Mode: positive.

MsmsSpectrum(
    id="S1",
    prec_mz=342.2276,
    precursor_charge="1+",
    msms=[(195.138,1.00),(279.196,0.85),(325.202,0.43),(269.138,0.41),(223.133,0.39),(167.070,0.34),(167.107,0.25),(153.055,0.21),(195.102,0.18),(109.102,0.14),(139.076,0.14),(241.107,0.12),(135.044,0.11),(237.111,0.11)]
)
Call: Ion C18H32NO5+, likely [M+NH4]+ of C18H28O5; structure open. Confidence 0.93. tR 590 s.
Fragment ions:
  325.202: C18H29O5+
  279.196: C17H27O3+
  269.138: C14H21O5+
  223.133: C13H19O3+
  195.138: C12H19O2+
  195.102: C11H15O3+
  167.107: C10H15O2+
  167.070: C9H11O3+
  153.055: C8H9O3+
  139.076: C8H11O2+
  135.044: C8H7O2+
  109.102: C8H13+

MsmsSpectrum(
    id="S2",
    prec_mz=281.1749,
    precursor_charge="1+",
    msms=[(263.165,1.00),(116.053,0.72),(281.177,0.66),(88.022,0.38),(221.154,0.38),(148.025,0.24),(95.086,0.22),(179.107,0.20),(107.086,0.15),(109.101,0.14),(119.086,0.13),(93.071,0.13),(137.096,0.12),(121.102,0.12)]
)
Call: The ion is C16H25O4+. Confidence 1.00. tR 587 s.
Fragment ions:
  281.177: C16H25O4+ (precursor)
  263.165: C16H23O3+
  221.154: C14H21O2+
  179.107: C11H15O2+
  137.096: C9H13O+
  121.102: C9H13+
  119.086: C9H11+
  109.101: C8H13+
  107.086: C8H11+
  95.086: C7H11+
  93.071: C7H9+

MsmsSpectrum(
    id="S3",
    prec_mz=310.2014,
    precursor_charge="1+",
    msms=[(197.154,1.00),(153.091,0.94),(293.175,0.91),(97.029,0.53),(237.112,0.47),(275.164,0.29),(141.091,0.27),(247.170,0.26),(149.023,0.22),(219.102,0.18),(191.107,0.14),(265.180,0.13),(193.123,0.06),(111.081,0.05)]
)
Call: Ion C17H28NO4+, likely [M+NH4]+ of C17H24O4; structure open. Confidence 0.99. tR 591 s.
Structure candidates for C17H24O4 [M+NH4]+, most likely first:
  CC1(C)CC(=O)C(CC2C(=O)CC(C)(C)CC2=O)C(=O)C1 16%
  none of these 84%
Fragment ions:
  293.175: C17H25O4+
  275.164: C17H23O3+
  265.180: C16H25O3+
  247.170: C16H23O2+
  237.112: C13H17O4+
  197.154: C12H21O2+
  193.123: C12H17O2+
  191.107: C12H15O2+
  153.091: C9H13O2+
  149.023: C8H5O3+
  141.091: C8H13O2+
  111.081: C7H11O+
  97.029: C5H5O2+

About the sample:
Source given for the study: environmental samples
Instrument: Q Exactive
Preparation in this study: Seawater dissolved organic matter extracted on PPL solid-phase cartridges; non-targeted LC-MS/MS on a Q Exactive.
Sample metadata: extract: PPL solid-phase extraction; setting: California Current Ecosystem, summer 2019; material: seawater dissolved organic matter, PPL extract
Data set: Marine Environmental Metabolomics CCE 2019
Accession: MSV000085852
